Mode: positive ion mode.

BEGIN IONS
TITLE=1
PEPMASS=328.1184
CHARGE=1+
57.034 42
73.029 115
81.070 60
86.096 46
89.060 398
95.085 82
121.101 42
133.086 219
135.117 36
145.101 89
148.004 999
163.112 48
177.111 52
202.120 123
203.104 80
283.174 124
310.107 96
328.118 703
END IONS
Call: C13H23NNaO5S+; most likely C13H23NO5S as [M+Na]+. No structure assigned. Retention time: 2.1 min.
Fragment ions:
- 328.118: C13H23NNaO5S+ (precursor)
- 310.107: C13H21NNaO4S+ (H2O lost)
- 203.104: C11H16NaO2+
- 202.120: C11H17NNaO+
- 177.111: C8H17O4+
- 163.112: C11H15O+
- 145.101: C11H13+
- 133.086: C6H13O3+
- 121.101: C9H13+
- 95.085: C7H11+
- 89.060: C4H9O2+
- 86.096: C5H12N+
- 81.070: C6H9+
- 73.029: C3H5O2+
- 57.034: C3H5O+

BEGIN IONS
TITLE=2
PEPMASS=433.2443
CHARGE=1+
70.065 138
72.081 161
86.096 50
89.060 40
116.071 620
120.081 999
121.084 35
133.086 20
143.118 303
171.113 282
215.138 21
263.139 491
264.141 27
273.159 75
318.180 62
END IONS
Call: C22H33N4O5+; most likely C22H32N4O5 as [M+H]+. No structure assigned. Class: Polypeptides. Retention time: 2.1 min.
Chance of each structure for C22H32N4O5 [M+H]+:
- 0.14 CC(N)C(=O)NC(C(=O)NC(Cc1ccccc1)C(=O)N1CCCC1C(=O)O)C(C)C (in silico)
- 0.86 something else
Fragment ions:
- 318.180: C17H24N3O3+
- 273.159: C16H21N2O2+
- 263.139: C14H19N2O3+
- 171.113: C8H15N2O2+
- 143.118: C7H15N2O+
- 120.081: C8H10N+
- 116.071: C5H10NO2+
- 86.096: C5H12N+
- 72.081: C4H10N+
- 70.065: C4H8N+

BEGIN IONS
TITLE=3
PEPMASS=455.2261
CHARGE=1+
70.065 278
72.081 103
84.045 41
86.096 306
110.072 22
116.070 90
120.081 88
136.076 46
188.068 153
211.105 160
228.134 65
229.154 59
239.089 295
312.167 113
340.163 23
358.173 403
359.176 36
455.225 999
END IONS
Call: C22H32N4NaO5+; most likely C22H32N4O5 as [M+Na]+. No structure assigned. Retention time: 2.1 min.
Fragment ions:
- 455.225: C22H32N4NaO5+ (precursor)
- 358.173: C17H25N3NaO4+ (C5H7NO lost)
- 340.163: C17H23N3NaO3+
- 312.167: C16H23N3NaO2+
- 239.089: C10H16NaO5+
- 229.154: C11H21N2O3+
- 228.134: C10H18N3O3+
- 211.105: C8H16N2NaO3+
- 188.068: C9H11NNaO2+
- 136.076: C8H10NO+
- 120.081: C8H10N+
- 116.070: C5H10NO2+
- 110.072: C5H8N3+
- 86.096: C5H12N+
- 84.045: C4H6NO+
- 72.081: C4H10N+
- 70.065: C4H8N+

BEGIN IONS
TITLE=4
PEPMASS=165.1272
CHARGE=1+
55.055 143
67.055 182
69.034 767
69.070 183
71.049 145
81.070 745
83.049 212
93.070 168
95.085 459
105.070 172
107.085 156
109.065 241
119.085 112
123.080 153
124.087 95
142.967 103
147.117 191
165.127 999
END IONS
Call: Ion formula C11H17O+; adduct and structure open. Retention time: 2.2 min.
Fragment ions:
- 165.127: C11H17O+ (precursor)
- 147.117: C11H15+ (H2O lost)
- 123.080: C8H11O+ (C3H6 lost)
- 119.085: C9H11+ (C2H6O lost)
- 109.065: C7H9O+ (C4H8 lost)
- 107.085: C8H11+ (C3H6O lost)
- 105.070: C8H9+ (C3H8O lost)
- 95.085: C7H11+ (C4H6O lost)
- 93.070: C7H9+ (C4H8O lost)
- 83.049: C5H7O+ (C6H10 lost)
- 81.070: C6H9+ (C5H8O lost)
- 71.049: C4H7O+ (C7H10 lost)
- 69.070: C5H9+ (C6H8O lost)
- 69.034: C4H5O+ (C7H12 lost)
- 67.055: C5H7+ (C6H10O lost)
- 55.055: C4H7+

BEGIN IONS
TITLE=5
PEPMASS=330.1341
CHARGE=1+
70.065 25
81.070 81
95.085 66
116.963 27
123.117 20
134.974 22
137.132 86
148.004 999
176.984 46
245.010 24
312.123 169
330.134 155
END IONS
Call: C13H25NNaO5S+; most likely C13H25NO5S as [M+Na]+. No structure assigned. Retention time: 2.2 min.
Fragment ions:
- 330.134: C13H25NNaO5S+ (precursor)
- 312.123: C13H23NNaO4S+ (H2O lost)
- 137.132: C10H17+
- 95.085: C7H11+
- 81.070: C6H9+

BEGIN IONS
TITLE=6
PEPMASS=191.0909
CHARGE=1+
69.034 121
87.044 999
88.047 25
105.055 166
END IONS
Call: C8H15O5+; most likely C8H14O5 as [M+H]+. No structure assigned. Retention time: 2.2 min.
Chance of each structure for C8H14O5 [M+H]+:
- 0.14 CC(O)CC(=O)OC(C)CC(=O)O
- 0.86 something else
Fragment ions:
- 105.055: C4H9O3+ (C4H6O2 lost)
- 87.044: C4H7O2+
- 69.034: C4H5O+

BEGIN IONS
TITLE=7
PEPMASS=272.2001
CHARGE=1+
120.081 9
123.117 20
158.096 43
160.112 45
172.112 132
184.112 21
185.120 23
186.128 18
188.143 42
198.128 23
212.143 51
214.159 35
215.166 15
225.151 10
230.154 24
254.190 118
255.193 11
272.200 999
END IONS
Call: C18H26NO+; most likely C18H25NO as [M+H]+. No structure assigned. Retention time: 2.3 min.
Fragment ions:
- 272.200: C18H26NO+ (precursor)
- 254.190: C18H24N+ (H2O lost)
- 230.154: C15H20NO+ (C3H6 lost)
- 215.166: C15H21N+•
- 214.159: C15H20N+ (C3H6O lost)
- 212.143: C15H18N+ (C3H8O lost)
- 198.128: C14H16N+ (C4H10O lost)
- 188.143: C13H18N+ (C5H8O lost)
- 186.128: C13H16N+ (C5H10O lost)
- 185.120: C13H15N+•
- 184.112: C13H14N+ (C5H12O lost)
- 172.112: C12H14N+
- 160.112: C11H14N+
- 158.096: C11H12N+
- 123.117: C9H15+
- 120.081: C8H10N+

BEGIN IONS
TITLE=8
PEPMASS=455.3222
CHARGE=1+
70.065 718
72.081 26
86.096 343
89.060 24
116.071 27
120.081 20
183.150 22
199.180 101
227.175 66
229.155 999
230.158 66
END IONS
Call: Ion formula C23H43N4O5+; adduct and structure open. Retention time: 2.4 min.
Fragment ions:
- 229.155: C11H21N2O3+
- 227.175: C12H23N2O2+
- 199.180: C11H23N2O+
- 86.096: C5H12N+
- 70.065: C4H8N+

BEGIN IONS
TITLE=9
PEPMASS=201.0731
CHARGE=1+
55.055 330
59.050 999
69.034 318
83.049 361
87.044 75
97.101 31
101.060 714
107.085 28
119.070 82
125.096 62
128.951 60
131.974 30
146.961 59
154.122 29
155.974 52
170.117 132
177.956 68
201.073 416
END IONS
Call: Ion formula C7H14NaO5+; adduct and structure open. This ion alone may not settle the call. Retention time: 2.4 min.
Fragment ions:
- 201.073: C7H14NaO5+ (precursor)
- 119.070: C5H11O3+ (C2H3NaO2 lost)
- 101.060: C5H9O2+
- 87.044: C4H7O2+
- 83.049: C5H7O+
- 69.034: C4H5O+
- 59.050: C3H7O+
- 55.055: C4H7+

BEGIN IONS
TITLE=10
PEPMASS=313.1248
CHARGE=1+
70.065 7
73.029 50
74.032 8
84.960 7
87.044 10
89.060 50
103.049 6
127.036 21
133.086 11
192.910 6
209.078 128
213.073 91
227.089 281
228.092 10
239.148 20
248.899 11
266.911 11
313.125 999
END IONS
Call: C13H22NaO7+; most likely C13H22O7 as [M+Na]+. No structure assigned. Retention time: 2.5 min.
Chance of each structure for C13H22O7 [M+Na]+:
- 0.13 COC(=O)CC(C)OC(=O)CC(C)OC(=O)CC(C)O
- 0.87 something else
Fragment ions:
- 313.125: C13H22NaO7+ (precursor)
- 227.089: C9H16NaO5+ (C4H6O2 lost)
- 213.073: C8H14NaO5+
- 209.078: C9H14NaO4+
- 127.036: C4H8NaO3+
- 89.060: C4H9O2+
- 73.029: C3H5O2+

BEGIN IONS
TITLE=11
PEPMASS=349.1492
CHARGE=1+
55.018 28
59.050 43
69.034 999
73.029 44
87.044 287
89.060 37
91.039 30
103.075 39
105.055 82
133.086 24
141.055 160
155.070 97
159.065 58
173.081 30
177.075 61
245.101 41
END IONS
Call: C15H25O9+ fits the precursor and fragments; [M+H]+ of C15H24O9. Structure not assigned. Retention time: 2.5 min.
Fragment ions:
- 245.101: C11H17O6+
- 177.075: C7H13O5+
- 159.065: C7H11O4+
- 155.070: C8H11O3+
- 141.055: C7H9O3+
- 105.055: C4H9O3+
- 87.044: C4H7O2+
- 73.029: C3H5O2+
- 69.034: C4H5O+
- 59.050: C3H7O+

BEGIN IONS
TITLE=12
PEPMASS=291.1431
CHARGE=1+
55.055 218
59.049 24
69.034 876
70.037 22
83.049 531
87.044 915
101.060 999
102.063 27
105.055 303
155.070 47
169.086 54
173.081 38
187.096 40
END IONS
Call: C13H23O7+; most likely C13H22O7 as [M+H]+. No structure assigned. Retention time: 2.5 min.
Fragment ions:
- 187.096: C9H15O4+
- 169.086: C9H13O3+
- 155.070: C8H11O3+
- 105.055: C4H9O3+
- 101.060: C5H9O2+
- 87.044: C4H7O2+
- 83.049: C5H7O+
- 69.034: C4H5O+
- 55.055: C4H7+

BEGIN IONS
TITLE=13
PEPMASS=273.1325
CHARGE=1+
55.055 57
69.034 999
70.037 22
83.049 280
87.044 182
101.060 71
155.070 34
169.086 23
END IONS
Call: C13H21O6+; most likely C13H20O6 as [M+H]+. No structure assigned. Retention time: 2.5 min.
Chance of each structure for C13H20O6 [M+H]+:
- 0.15 CC1CCC(=O)OC(C)CC(=O)OC(C)CC(=O)O1 (in silico)
- 0.11 CC1CC(=O)OC(CCCC2OC(=O)CC(C)O2)O1
- 0.05 CCC1CC(=O)OC(C)CC(=O)OC(C)CC(=O)O1
- 0.04 C=C(C)C(=O)OCC(CO)(CO)COC(=O)C(=C)C
- 0.65 something else
Fragment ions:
- 101.060: C5H9O2+
- 87.044: C4H7O2+
- 83.049: C5H7O+
- 69.034: C4H5O+
- 55.055: C4H7+

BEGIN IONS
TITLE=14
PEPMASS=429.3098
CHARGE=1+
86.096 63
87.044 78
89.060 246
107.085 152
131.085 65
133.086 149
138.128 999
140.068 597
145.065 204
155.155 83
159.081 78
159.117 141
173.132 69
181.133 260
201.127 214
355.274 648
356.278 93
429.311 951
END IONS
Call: Ion formula C26H41N2O3+; adduct and structure open. Retention time: 2.5 min.
Fragment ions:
- 429.311: C26H41N2O3+ (precursor)
- 355.274: C23H35N2O+ (C3H6O2 lost)
- 201.127: C14H17O+
- 181.133: C10H17N2O+
- 173.132: C13H17+
- 159.117: C12H15+
- 159.081: C11H11O+
- 155.155: C9H19N2+
- 145.065: C10H9O+
- 138.128: C9H16N+
- 131.085: C10H11+
- 107.085: C8H11+
- 87.044: C4H7O2+
- 86.096: C5H12N+

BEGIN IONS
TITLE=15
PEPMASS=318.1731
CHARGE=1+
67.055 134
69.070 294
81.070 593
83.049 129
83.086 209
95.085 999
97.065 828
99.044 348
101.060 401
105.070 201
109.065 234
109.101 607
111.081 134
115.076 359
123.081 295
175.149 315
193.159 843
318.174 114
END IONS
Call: Ion formula C15H28NO4S+; adduct and structure open. Retention time: 2.7 min.
Fragment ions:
- 318.174: C15H28NO4S+ (precursor)
- 193.159: C13H21O+
- 175.149: C13H19+
- 123.081: C8H11O+
- 115.076: C6H11O2+
- 111.081: C7H11O+
- 109.101: C8H13+
- 109.065: C7H9O+
- 105.070: C8H9+
- 101.060: C5H9O2+
- 99.044: C5H7O2+
- 97.065: C6H9O+
- 95.085: C7H11+
- 83.086: C6H11+
- 83.049: C5H7O+
- 81.070: C6H9+
- 69.070: C5H9+
- 67.055: C5H7+

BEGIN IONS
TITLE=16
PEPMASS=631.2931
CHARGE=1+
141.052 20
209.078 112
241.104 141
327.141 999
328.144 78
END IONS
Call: Ion formula C28H48NaO14+; adduct and structure open. Retention time: 2.8 min.
Fragment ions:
- 327.141: C14H24NaO7+
- 241.104: C10H18NaO5+
- 209.078: C9H14NaO4+

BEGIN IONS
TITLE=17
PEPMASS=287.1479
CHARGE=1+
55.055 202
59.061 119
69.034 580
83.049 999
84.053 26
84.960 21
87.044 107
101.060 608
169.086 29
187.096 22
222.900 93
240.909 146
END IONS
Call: Ion formula C14H23O6+; adduct and structure open. Retention time: 2.8 min.
Fragment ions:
- 101.060: C5H9O2+
- 87.044: C4H7O2+
- 83.049: C5H7O+
- 69.034: C4H5O+
- 55.055: C4H7+

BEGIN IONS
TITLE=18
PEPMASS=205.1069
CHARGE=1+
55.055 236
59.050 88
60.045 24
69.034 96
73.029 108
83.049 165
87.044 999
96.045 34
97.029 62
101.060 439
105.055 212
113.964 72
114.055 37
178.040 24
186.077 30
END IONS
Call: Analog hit: Ethylene glycol diglycidyl ether | C(COCC1CO1)OCC1CO1 | [M+H]+ | delta +30.0106 | +CH2O. Formula C9H16O5, [M+H]+. The scaffold is a hypothesis. Retention time: 2.8 min.
Fragment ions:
- 105.055: C4H9O3+
- 101.060: C5H9O2+
- 87.044: C4H7O2+
- 83.049: C5H7O+
- 73.029: C3H5O2+
- 59.050: C3H7O+
- 55.055: C4H7+

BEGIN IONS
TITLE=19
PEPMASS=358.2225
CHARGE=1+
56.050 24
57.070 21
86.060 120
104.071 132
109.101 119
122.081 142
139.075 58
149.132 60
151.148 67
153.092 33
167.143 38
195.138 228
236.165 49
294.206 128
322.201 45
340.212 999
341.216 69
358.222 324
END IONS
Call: Ion formula C18H32NO6+; adduct and structure open. Retention time: 2.8 min.
Fragment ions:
- 358.222: C18H32NO6+ (precursor)
- 340.212: C18H30NO5+ (H2O lost)
- 322.201: C18H28NO4+ (2 H2O lost)
- 294.206: C17H28NO3+ (CH2O2 + H2O lost)
- 236.165: C14H22NO2+
- 195.138: C12H19O2+
- 151.148: C11H19+
- 149.132: C11H17+
- 139.075: C8H11O2+
- 122.081: C4H12NO3+
- 109.101: C8H13+
- 104.071: C4H10NO2+
- 86.060: C4H8NO+

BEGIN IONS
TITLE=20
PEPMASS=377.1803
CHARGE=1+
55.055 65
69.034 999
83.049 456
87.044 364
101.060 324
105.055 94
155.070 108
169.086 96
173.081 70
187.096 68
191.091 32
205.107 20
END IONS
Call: Ion formula C17H29O9+; adduct and structure open. Retention time: 2.9 min.
Fragment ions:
- 187.096: C9H15O4+
- 173.081: C8H13O4+
- 169.086: C9H13O3+
- 155.070: C8H11O3+
- 105.055: C4H9O3+
- 101.060: C5H9O2+
- 87.044: C4H7O2+
- 83.049: C5H7O+
- 69.034: C4H5O+
- 55.055: C4H7+

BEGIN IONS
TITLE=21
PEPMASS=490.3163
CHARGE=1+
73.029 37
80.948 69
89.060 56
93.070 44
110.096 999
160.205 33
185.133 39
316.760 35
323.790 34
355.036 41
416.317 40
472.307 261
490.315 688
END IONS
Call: Ion formula C28H44NO6+; adduct and structure open. Retention time: 2.9 min.
Fragment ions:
- 490.315: C28H44NO6+ (precursor)
- 472.307: C28H42NO5+ (H2O lost)
- 416.317: C26H42NO3+ (C2H2O3 lost)
- 110.096: C7H12N+
- 93.070: C7H9+

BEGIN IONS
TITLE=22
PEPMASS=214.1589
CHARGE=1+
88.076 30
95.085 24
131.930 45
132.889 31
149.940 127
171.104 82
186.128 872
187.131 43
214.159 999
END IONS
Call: Ion formula C15H20N+; adduct and structure open. Retention time: 3.0 min.
Fragment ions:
- 214.159: C15H20N+ (precursor)
- 186.128: C13H16N+ (C2H4 lost)

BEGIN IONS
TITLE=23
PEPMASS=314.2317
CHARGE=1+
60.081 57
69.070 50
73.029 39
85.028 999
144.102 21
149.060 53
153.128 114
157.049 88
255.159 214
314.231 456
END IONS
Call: [M+H]+ of CAR 10:1, C17H31NO4 (rule-based lipid annotation). Retention time: 3.0 min.
Fragment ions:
- 314.231: C17H32NO4+ (precursor)
- 255.159: C14H23O4+ (C3H9N lost)
- 157.049: C7H9O4+
- 153.128: C10H17O+
- 149.060: C9H9O2+
- 85.028: C4H5O2+
- 69.070: C5H9+
- 60.081: C3H10N+

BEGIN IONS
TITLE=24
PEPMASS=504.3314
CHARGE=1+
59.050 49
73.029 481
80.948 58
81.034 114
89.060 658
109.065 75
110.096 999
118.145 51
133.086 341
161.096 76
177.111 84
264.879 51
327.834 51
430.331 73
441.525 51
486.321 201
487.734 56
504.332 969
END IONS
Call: Ion formula probably C29H46NO6+. Retention time: 3.0 min.
Fragment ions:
- 504.332: C29H46NO6+ (precursor)
- 486.321: C29H44NO5+ (H2O lost)
- 430.331: C27H44NO3+ (C2H2O3 lost)
- 161.096: C11H13O+
- 110.096: C7H12N+
- 109.065: C7H9O+
- 81.034: C5H5O+
- 73.029: C3H5O2+
- 59.050: C3H7O+

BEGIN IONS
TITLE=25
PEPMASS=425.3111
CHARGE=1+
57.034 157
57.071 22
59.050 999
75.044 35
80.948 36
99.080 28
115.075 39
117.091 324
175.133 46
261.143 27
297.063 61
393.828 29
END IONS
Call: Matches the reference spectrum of PPG (7). Formula C21H44O8, ion [M+H]+, structure C(OC(C)COC(C)COC(C)CO)C(C)OCC(C)OCC(C)OCC(C)O. Retention time: 3.0 min.
Fragment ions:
- 175.133: C9H19O3+
- 117.091: C6H13O2+
- 115.075: C6H11O2+
- 99.080: C6H11O+
- 59.050: C3H7O+
- 57.034: C3H5O+

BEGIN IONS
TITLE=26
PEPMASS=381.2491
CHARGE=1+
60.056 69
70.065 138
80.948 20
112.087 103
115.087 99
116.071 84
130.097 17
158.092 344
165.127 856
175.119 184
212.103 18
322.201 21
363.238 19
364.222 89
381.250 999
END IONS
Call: C19H33N4O4+; most likely C19H32N4O4 as [M+H]+. No structure assigned. Class: Carboxylic acids and derivatives. Retention time: 3.0 min.
Chance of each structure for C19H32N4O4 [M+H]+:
- 0.12 CCCCCc1cc(C)c(CCC(=O)NC(CCCNC(=N)N)C(=O)O)o1 (in silico)
- 0.88 something else
Fragment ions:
- 381.250: C19H33N4O4+ (precursor)
- 364.222: C19H30N3O4+ (NH3 lost)
- 175.119: C6H15N4O2+
- 165.127: C11H17O+
- 158.092: C6H12N3O2+
- 116.071: C5H10NO2+
- 115.087: C5H11N2O+
- 112.087: C5H10N3+
- 70.065: C4H8N+

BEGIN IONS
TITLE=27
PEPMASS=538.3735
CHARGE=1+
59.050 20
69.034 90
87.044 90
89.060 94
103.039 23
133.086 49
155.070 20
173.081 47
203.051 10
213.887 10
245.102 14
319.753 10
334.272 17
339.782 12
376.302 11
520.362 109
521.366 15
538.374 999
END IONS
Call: Ion C30H52NO7+; neutral C30H51NO7, RDBE 6; structure open. Retention time: 3.1 min.
Fragment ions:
- 538.374: C30H52NO7+ (precursor)
- 520.362: C30H50NO6+ (H2O lost)
- 245.102: C11H17O6+
- 173.081: C8H13O4+
- 155.070: C8H11O3+
- 103.039: C4H7O3+
- 87.044: C4H7O2+
- 69.034: C4H5O+
- 59.050: C3H7O+

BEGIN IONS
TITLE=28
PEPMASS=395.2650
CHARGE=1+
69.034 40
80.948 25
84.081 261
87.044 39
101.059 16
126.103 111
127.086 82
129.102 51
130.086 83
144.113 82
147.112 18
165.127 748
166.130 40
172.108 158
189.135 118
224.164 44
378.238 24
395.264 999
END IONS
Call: C20H35N4O4+; most likely C20H34N4O4 as [M+H]+. No structure assigned. Retention time: 3.1 min.
Fragment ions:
- 395.264: C20H35N4O4+ (precursor)
- 224.164: C13H22NO2+
- 189.135: C7H17N4O2+
- 172.108: C7H14N3O2+
- 165.127: C11H17O+
- 144.113: C6H14N3O+
- 130.086: C6H12NO2+
- 129.102: C6H13N2O+
- 127.086: C6H11N2O+
- 126.103: C6H12N3+
- 87.044: C4H7O2+
- 84.081: C5H10N+
- 69.034: C4H5O+

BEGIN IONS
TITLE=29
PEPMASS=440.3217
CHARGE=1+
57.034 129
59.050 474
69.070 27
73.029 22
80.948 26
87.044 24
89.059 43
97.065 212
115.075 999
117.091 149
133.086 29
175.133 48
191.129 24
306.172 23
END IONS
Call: C21H46NO8+; most likely C21H42O8 as [M+NH4]+. No structure assigned. Retention time: 3.1 min.
Chance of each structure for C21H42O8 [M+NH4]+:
- 0.10 CC(O)COC(C)COC(C)COC(C)COC(C)COC(C)COCC1CO1 (in silico)
- 0.03 CC(=O)COC(C)COC(C)COC(C)COC(C)COC(C)COC(C)CO (in silico)
- 0.87 something else
Fragment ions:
- 175.133: C9H19O3+
- 117.091: C6H13O2+
- 115.075: C6H11O2+
- 97.065: C6H9O+
- 89.059: C4H9O2+
- 59.050: C3H7O+
- 57.034: C3H5O+

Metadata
Source given for the study: environmental samples
Mass spectrometer: Q Exactive
Study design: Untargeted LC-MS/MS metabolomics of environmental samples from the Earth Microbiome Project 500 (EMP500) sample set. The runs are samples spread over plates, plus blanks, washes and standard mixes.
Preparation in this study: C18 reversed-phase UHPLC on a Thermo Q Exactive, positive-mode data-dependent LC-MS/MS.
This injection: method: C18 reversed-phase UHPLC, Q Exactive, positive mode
Project: EMP 500 Metabolomics
Repository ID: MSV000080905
